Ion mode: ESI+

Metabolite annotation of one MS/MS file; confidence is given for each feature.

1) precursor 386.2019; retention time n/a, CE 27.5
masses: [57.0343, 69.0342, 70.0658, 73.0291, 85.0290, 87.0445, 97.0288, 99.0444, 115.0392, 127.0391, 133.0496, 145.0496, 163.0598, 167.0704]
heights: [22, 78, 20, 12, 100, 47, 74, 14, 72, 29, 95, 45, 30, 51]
assignment: ["C3H5O+", "C4H5O+", null, "C3H5O2+", "C4H5O2+", "C4H7O2+", "C5H5O2+", "C5H7O2+", "C5H7O3+", "C6H7O3+", "C5H9O4+", "C6H9O4+", "C6H11O5+", "C9H11O3+"]
-> Composition C15H32NO10+; not identified further.

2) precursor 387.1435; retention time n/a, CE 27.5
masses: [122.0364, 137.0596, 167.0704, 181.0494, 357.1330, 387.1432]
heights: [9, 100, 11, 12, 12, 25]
assignment: [null, "C8H9O2+", "C9H11O3+", "C9H9O4+", "C20H21O6+ (CH2O lost)", "C21H23O7+ precursor"]
-> Composition C21H23O7+; not identified further.

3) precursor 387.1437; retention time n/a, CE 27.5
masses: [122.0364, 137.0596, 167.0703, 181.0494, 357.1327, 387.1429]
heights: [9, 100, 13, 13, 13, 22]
assignment: [null, "C8H9O2+", "C9H11O3+", "C9H9O4+", "C20H21O6+ (CH2O lost)", "C21H23O7+ precursor"]
-> Composition C21H23O7+; not identified further.

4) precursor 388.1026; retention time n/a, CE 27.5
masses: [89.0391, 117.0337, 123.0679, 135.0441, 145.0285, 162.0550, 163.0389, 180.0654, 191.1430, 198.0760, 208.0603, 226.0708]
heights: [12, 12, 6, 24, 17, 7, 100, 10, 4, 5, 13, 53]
assignment: ["C7H5+", "C8H5O+", null, "C8H7O2+", "C9H5O2+", "C9H8NO2+", "C9H7O3+", "C9H10NO3+", null, "C9H12NO4+", "C10H10NO4+", "C10H12NO5+"]
-> Best ion formula, uncertain: C19H18NO8+.

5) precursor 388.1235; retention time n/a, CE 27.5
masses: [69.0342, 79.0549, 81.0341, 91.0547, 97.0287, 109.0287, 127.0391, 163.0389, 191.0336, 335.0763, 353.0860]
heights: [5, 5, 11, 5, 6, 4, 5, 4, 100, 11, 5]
assignment: ["C4H5O+", "C6H7+", "C5H5O+", "C7H7+", "C5H5O2+", "C6H5O2+", "C6H7O3+", "C9H7O3+", "C10H7O4+", "C16H15O8+ (2 H2O + NH3 lost)", "C16H17O9+ (H2O + NH3 lost)"]
-> Ion C16H22NO10+, likely [M+NH4]+ of C16H18O10; structure open.

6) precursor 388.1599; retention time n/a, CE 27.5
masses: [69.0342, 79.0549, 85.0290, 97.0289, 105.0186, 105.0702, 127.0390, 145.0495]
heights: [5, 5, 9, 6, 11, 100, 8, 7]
assignment: ["C4H5O+", "C6H7+", "C4H5O2+", "C5H5O2+", "C3H5O4+", "C8H9+", "C6H7O3+", "C6H9O4+"]
-> Ion C17H26NO9+, likely [M+NH4]+ of C17H22O9; structure open.
Structure candidates for C17H22O9 [M+NH4]+, most likely first: 19% CC(OC1OC(COC(=O)CC(=O)O)C(O)C(O)C1O)c1ccccc1 (in silico); 3% O=C(O)CC(=O)OCC1OC(OCCc2ccccc2)C(O)C(O)C1O (in silico); 78% not listed

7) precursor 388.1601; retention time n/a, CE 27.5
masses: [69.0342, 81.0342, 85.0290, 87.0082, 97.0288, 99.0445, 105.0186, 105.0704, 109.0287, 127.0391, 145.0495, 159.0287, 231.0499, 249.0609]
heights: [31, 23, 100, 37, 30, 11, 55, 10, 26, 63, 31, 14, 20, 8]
assignment: ["C4H5O+", "C5H5O+", "C4H5O2+", "C3H3O3+", "C5H5O2+", "C5H7O2+", "C3H5O4+", "C8H9+", "C6H5O2+", "C6H7O3+", "C6H9O4+", "C6H7O5+", "C9H11O7+", "C9H13O8+"]
-> Ion C17H26NO9+, likely [M+NH4]+ of C17H22O9; structure open.
Structure candidates for C17H22O9 [M+NH4]+, most likely first: 15% O=C(O)CC(=O)OCC1OC(OCCc2ccccc2)C(O)C(O)C1O (in silico); 85% not listed

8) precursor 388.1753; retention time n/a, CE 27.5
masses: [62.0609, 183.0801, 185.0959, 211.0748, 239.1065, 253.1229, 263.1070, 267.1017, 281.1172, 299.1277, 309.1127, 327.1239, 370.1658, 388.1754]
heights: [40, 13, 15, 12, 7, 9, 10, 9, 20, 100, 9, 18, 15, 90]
assignment: ["C2H8NO+", "C13H11O+", "C13H13O+", "C14H11O2+", "C16H15O2+", "C17H17O2+", "C18H15O2+", "C17H15O3+", "C18H17O3+", "C18H19O4+ (C3H7NO2 lost)", "C19H17O4+ (C2H9NO2 lost)", "C19H19O5+ (C2H7NO lost)", "C21H24NO5+ (H2O lost)", "C21H26NO6+ precursor"]
-> Ion C21H26NO6+, likely [M+H]+ of C21H25NO6; structure open.

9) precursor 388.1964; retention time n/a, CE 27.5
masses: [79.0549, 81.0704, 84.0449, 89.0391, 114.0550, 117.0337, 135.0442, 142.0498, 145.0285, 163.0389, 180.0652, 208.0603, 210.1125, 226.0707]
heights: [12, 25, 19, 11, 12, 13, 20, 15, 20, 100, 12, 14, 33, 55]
assignment: ["C6H7+", "C6H9+", "C4H6NO+", "C7H5+", "C5H8NO2+", "C8H5O+", "C8H7O2+", "C6H8NO3+", "C9H5O2+", "C9H7O3+", "C9H10NO3+", "C10H10NO4+", "C11H16NO3+", "C10H12NO5+"]
-> Best ion formula, uncertain: C18H30NO8+.

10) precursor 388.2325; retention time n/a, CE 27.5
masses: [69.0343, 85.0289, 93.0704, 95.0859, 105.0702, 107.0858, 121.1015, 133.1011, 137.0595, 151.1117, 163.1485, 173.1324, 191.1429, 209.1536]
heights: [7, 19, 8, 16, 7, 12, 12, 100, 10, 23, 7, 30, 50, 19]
assignment: ["C4H5O+", "C4H5O2+", "C7H9+", "C7H11+", "C8H9+", "C8H11+", "C9H13+", "C10H13+", "C8H9O2+", "C10H15O+", "C12H19+", "C13H17+", "C13H19O+", "C13H21O2+"]
-> Ion C19H34NO7+, likely [M+NH4]+ of C19H30O7; structure open.
Structure candidates for C19H30O7 [M+NH4]+, most likely first: 16% CC(=O)C=CC1C(C)=CC(OC2OC(CO)C(O)C(O)C2O)CC1(C)C; 84% not listed

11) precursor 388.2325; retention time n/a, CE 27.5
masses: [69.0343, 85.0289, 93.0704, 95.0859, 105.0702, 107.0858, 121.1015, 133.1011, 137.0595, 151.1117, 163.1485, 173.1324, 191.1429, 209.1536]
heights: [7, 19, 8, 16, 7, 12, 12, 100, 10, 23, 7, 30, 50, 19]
assignment: ["C4H5O+", "C4H5O2+", "C7H9+", "C7H11+", "C8H9+", "C8H11+", "C9H13+", "C10H13+", "C8H9O2+", "C10H15O+", "C12H19+", "C13H17+", "C13H19O+", "C13H21O2+"]
-> Ion C19H34NO7+, likely [M+NH4]+ of C19H30O7; structure open.
Structure candidates for C19H30O7 [M+NH4]+, most likely first: 16% CC(=O)C=CC1C(C)=CC(OC2OC(CO)C(O)C(O)C2O)CC1(C)C; 84% not listed

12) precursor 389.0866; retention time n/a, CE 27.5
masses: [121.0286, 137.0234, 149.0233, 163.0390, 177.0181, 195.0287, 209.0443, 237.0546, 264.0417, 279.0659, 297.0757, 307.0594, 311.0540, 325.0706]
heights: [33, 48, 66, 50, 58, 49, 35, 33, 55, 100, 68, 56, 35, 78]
assignment: ["C7H5O2+", "C7H5O3+", "C8H5O3+", "C9H7O3+", "C9H5O4+", "C9H7O5+", "C10H9O5+", "C15H9O3+", null, "C17H11O4+", "C17H13O5+ (C2H4O4 lost)", null, null, "C18H13O6+ (CH2O2 + H2O lost)"]
-> Ion C19H17O9+, likely [M+H]+ of C19H16O9; structure open.

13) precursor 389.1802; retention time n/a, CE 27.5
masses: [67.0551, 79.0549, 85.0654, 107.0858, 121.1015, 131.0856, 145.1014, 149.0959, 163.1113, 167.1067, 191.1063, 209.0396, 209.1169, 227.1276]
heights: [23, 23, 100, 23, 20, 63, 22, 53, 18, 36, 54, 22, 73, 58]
assignment: ["C5H7+", "C6H7+", "C5H9O+", "C8H11+", "C9H13+", "C10H11+", "C11H13+", "C10H13O+", "C11H15O+", "C10H15O2+", "C12H15O2+", null, "C12H17O3+", "C12H19O4+"]
-> Ion C18H29O9+, likely [M+H]+ of C18H28O9; structure open.
Structure candidates for C18H28O9 [M+H]+, most likely first: 9% 12:4+3O fatty acyl hexoside, O=C(O)CC1CCC(=O)C1CC=CCCOC1OC(CO)C(O)C(O)C1O; 5% CC=CC(CC1C(=O)CCC1CC(=O)O)OC1OC(CO)C(O)C(O)C1O; 3% O=C(O)CC1CCC(=O)C1CC=CCCOC1(O)C(CO)OCC(O)C1O; 83% not listed

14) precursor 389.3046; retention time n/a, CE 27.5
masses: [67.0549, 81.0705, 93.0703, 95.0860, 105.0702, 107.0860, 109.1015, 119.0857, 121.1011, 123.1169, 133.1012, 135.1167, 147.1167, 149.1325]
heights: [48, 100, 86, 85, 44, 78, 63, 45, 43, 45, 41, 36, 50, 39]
assignment: ["C5H7+", "C6H9+", "C7H9+", "C7H11+", "C8H9+", "C8H11+", "C8H13+", "C9H11+", "C9H13+", "C9H15+", "C10H13+", "C10H15+", "C11H15+", "C11H17+"]
-> Composition C25H41O3+; not identified further.

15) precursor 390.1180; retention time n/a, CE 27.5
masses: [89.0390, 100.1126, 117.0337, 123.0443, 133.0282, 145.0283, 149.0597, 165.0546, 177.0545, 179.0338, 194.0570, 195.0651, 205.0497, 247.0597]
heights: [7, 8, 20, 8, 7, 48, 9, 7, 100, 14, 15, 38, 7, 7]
assignment: ["C7H5+", null, "C8H5O+", "C7H7O2+", "C8H5O2+", "C9H5O2+", "C9H9O2+", "C9H9O3+", "C10H9O3+", "C9H7O4+", "C10H10O4+•", "C10H11O4+", "C11H9O4+", "C13H11O5+"]
-> Level 4: C19H20NO8+.

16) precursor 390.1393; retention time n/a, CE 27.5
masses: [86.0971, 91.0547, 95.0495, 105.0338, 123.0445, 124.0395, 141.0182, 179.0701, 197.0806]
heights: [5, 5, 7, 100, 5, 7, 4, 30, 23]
assignment: [null, "C7H7+", "C6H7O+", "C7H5O+", "C7H7O2+", null, "C6H5O4+", "C10H11O3+", "C10H13O4+"]
-> Ion C16H24NO10+, likely [M+NH4]+ of C16H20O10; structure open. Likely class: Organooxygen compounds.
Structure candidates for C16H20O10 [M+NH4]+, most likely first: 30% O=C(OCC(O)COC1OC(C(=O)O)C(O)C(O)C1O)c1ccccc1; 9% O=C(OCC(CO)OC1OC(C(=O)O)C(O)C(O)C1O)c1ccccc1 (in silico); 61% not listed

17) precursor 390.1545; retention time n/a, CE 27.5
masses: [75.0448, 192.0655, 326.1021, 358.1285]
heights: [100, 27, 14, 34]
assignment: ["C3H7O2+", "C10H10NO3+", "C18H16NO5+ (C2H8O2 lost)", "C19H20NO6+ (CH4O lost)"]
-> Ion C20H24NO7+, likely [M+H]+ of C20H23NO7; structure open.

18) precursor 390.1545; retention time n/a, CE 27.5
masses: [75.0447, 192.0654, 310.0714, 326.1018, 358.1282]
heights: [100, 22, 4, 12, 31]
assignment: ["C3H7O2+", "C10H10NO3+", "C17H12NO5+ (C3H12O2 lost)", "C18H16NO5+ (C2H8O2 lost)", "C19H20NO6+ (CH4O lost)"]
-> Ion C20H24NO7+, likely [M+H]+ of C20H23NO7; structure open.

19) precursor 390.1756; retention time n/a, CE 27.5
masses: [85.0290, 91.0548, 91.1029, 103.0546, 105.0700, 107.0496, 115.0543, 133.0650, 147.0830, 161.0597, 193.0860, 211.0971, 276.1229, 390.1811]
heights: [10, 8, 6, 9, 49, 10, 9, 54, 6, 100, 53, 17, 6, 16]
assignment: ["C4H5O2+", "C7H7+", null, "C8H7+", "C8H9+", "C7H7O+", "C9H7+", "C9H9O+", null, "C10H9O2+", "C11H13O3+", "C11H15O4+", null, null]
-> [M+NH4]+ of C17H24O9. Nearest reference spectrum Syringin, COc1cc(C=CCO)cc(OC)c1OC1OC(CO)C(O)C(O)C1O; the fit is partial, so an isomer is as likely.

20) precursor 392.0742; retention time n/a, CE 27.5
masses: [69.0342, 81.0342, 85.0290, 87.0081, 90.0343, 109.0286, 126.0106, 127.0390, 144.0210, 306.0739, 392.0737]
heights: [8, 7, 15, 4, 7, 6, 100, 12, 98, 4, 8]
assignment: ["C4H5O+", "C5H5O+", "C4H5O2+", "C3H3O3+", "C6H4N+", "C6H5O2+", "C6H5ClN+", "C6H7O3+", "C6H7ClNO+", "C12H17ClNO6+ (C3H2O3 lost)", "C15H19ClNO9+ precursor"]
-> Ion C15H19ClNO9+, likely [M+H]+ of C15H18ClNO9; structure open.
Structure candidates for C15H18ClNO9 [M+H]+, most likely first: 22% O=C(O)CC(=O)OCC1OC(OCc2ccc(Cl)nc2)C(O)C(O)C1O (in silico); 78% not listed

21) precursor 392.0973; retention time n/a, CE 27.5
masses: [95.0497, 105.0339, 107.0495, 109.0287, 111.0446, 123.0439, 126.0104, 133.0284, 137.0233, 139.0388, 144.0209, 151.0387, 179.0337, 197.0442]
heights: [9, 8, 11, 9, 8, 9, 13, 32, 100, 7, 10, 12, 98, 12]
assignment: ["C6H7O+", "C7H5O+", "C7H7O+", "C6H5O2+", "C6H7O2+", "C7H7O2+", null, "C8H5O2+", "C7H5O3+", "C7H7O3+", null, "C8H7O3+", "C9H7O4+", "C9H9O5+"]
-> Best ion formula, uncertain: C18H18NO9+.

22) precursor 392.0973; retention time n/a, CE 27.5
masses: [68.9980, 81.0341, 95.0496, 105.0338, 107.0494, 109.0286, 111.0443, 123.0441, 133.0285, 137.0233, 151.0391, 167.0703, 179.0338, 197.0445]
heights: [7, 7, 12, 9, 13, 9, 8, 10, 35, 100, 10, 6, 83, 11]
assignment: ["C3HO2+", "C5H5O+", "C6H7O+", "C7H5O+", "C7H7O+", "C6H5O2+", "C6H7O2+", "C7H7O2+", "C8H5O2+", "C7H5O3+", "C8H7O3+", "C9H11O3+", "C9H7O4+", "C9H9O5+"]
-> Best ion formula, uncertain: C18H18NO9+.

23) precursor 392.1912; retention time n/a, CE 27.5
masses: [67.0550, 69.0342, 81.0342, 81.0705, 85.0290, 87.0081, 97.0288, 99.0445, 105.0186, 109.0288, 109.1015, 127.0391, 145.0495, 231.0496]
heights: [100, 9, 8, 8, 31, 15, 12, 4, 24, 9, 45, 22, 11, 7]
assignment: ["C5H7+", "C4H5O+", "C5H5O+", "C6H9+", "C4H5O2+", "C3H3O3+", "C5H5O2+", "C5H7O2+", "C3H5O4+", "C6H5O2+", "C8H13+", "C6H7O3+", "C6H9O4+", "C9H11O7+"]
-> Ion C17H30NO9+, likely [M+NH4]+ of C17H26O9; structure open.

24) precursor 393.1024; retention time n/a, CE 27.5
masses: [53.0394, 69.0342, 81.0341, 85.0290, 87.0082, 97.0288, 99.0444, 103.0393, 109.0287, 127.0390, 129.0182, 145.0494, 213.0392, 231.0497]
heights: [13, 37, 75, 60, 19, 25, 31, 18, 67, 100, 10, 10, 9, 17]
assignment: ["C4H5+", "C4H5O+", "C5H5O+", "C4H5O2+", "C3H3O3+", "C5H5O2+", "C5H7O2+", "C4H7O3+", "C6H5O2+", "C6H7O3+", "C5H5O4+", "C6H9O4+", "C9H9O6+", "C9H11O7+"]
-> Composition C15H21O12+; not identified further.

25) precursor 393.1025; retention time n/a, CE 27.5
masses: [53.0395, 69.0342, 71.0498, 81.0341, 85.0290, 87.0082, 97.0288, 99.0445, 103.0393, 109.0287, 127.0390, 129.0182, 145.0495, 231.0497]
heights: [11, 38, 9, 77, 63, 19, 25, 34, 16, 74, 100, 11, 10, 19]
assignment: ["C4H5+", "C4H5O+", "C4H7O+", "C5H5O+", "C4H5O2+", "C3H3O3+", "C5H5O2+", "C5H7O2+", "C4H7O3+", "C6H5O2+", "C6H7O3+", "C5H5O4+", "C6H9O4+", "C9H11O7+"]
-> Composition C15H21O12+; not identified further.

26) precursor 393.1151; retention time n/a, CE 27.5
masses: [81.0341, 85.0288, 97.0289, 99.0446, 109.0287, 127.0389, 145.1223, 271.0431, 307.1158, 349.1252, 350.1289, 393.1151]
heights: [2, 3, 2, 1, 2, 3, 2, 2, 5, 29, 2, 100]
assignment: ["C5H5O+", "C4H5O2+", "C5H5O2+", "C5H7O2+", "C6H5O2+", "C6H7O3+", "C8H17O2+", "C9H12NaO8+", "C14H20NaO6+ (C3H2O3 lost)", "C16H22NaO7+ (CO2 lost)", null, "C17H22NaO9+ precursor"]
-> Ion C17H22NaO9+, likely [M+Na]+ of C17H22O9; structure open.

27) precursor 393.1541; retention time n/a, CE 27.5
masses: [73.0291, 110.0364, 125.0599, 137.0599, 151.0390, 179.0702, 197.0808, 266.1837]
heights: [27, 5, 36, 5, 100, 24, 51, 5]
assignment: ["C3H5O2+", null, "C7H9O2+", "C8H9O2+", "C8H7O3+", "C10H11O3+", "C10H13O4+", null]
-> Composition C20H25O8+; not identified further.

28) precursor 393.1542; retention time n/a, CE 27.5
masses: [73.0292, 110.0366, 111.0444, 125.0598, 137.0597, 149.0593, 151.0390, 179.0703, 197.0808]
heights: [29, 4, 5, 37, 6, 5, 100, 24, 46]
assignment: ["C3H5O2+", null, "C6H7O2+", "C7H9O2+", "C8H9O2+", "C9H9O2+", "C8H7O3+", "C10H11O3+", "C10H13O4+"]
-> Composition C20H25O8+; not identified further. Likely class: Organooxygen compounds.
Structure candidates for C10H12O4 [2M+H]+, most likely first: 30% beta-Hydroxypropiovanillone, COc1cc(C(=O)CCO)ccc1O; 4% 2,4'-dihydroxy-3'-methoxypropiophenone, COc1cc(C(=O)C(C)O)ccc1O; 66% not listed

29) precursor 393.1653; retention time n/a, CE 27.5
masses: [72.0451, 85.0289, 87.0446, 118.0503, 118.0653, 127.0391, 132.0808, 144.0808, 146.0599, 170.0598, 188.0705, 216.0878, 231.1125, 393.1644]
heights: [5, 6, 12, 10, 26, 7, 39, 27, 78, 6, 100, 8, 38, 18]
assignment: ["C3H6NO+", "C4H5O2+", "C4H7O2+", "C4H8NO3+", "C8H8N+", "C6H7O3+", "C9H10N+", "C10H10N+", "C9H8NO+", "C11H8NO+", "C11H10NO2+", "C9H14NO5+", "C13H15N2O2+", "C19H25N2O7+ precursor"]
-> Ion C19H25N2O7+, likely [M+H]+ of C19H24N2O7; structure open.

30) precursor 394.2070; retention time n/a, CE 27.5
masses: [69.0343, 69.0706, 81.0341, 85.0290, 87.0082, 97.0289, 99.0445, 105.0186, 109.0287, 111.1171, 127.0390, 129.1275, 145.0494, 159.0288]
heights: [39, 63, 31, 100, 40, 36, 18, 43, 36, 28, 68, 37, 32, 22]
assignment: ["C4H5O+", "C5H9+", "C5H5O+", "C4H5O2+", "C3H3O3+", "C5H5O2+", "C5H7O2+", "C3H5O4+", "C6H5O2+", "C8H15+", "C6H7O3+", "C8H17O+", "C6H9O4+", "C6H7O5+"]
-> Ion C17H32NO9+, likely [M+NH4]+ of C17H28O9; structure open.
Structure candidates for C17H28O9 [M+NH4]+, most likely first: 14% C=CCCCCCCOC1OC(COC(=O)CC(=O)O)C(O)C(O)C1O (in silico); 86% not listed

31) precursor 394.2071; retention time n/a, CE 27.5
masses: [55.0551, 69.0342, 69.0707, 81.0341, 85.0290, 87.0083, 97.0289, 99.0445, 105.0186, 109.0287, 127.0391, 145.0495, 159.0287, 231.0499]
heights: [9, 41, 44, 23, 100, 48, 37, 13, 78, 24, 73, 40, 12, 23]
assignment: ["C4H7+", "C4H5O+", "C5H9+", "C5H5O+", "C4H5O2+", "C3H3O3+", "C5H5O2+", "C5H7O2+", "C3H5O4+", "C6H5O2+", "C6H7O3+", "C6H9O4+", "C6H7O5+", null]
-> Ion C17H32NO9+, likely [M+NH4]+ of C17H28O9; structure open.
Structure candidates for C17H28O9 [M+NH4]+, most likely first: 14% C=CCCCCCCOC1OC(COC(=O)CC(=O)O)C(O)C(O)C1O (in silico); 86% not listed

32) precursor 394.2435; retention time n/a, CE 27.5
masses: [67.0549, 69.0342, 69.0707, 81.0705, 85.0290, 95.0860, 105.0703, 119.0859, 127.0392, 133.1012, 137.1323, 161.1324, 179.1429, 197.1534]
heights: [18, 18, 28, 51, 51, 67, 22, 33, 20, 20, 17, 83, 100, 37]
assignment: ["C5H7+", "C4H5O+", "C5H9+", "C6H9+", "C4H5O2+", "C7H11+", "C8H9+", "C9H11+", "C6H7O3+", "C10H13+", "C10H17+", "C12H17+", "C12H19O+", "C12H21O2+"]
-> Ion C18H36NO8+, likely [M+NH4]+ of C18H32O8; structure open.

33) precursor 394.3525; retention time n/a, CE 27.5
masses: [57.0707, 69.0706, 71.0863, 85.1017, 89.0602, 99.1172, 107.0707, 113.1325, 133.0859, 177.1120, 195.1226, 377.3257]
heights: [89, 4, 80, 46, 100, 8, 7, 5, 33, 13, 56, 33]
assignment: ["C4H9+", "C5H9+", "C5H11+", "C6H13+", null, "C7H15+", "C4H11O3+", "C8H17+", null, null, "C8H19O5+", "C21H45O5+ (NH3 lost)"]
-> Ion C21H48NO5+, likely [M+NH4]+ of C21H44O5; structure open.
Structure candidates for C21H44O5 [M+NH4]+, most likely first: 30% 2-[2-[2-(2-tridecoxyethoxy)ethoxy]ethoxy]ethanol, CCCCCCCCCCCCCOCCOCCOCCOCCO; 5% 2-[2-[2-[2-(11-methyldodecoxy)ethoxy]ethoxy]ethoxy]ethanol, CC(C)CCCCCCCCCCOCCOCCOCCOCCO; 65% not listed
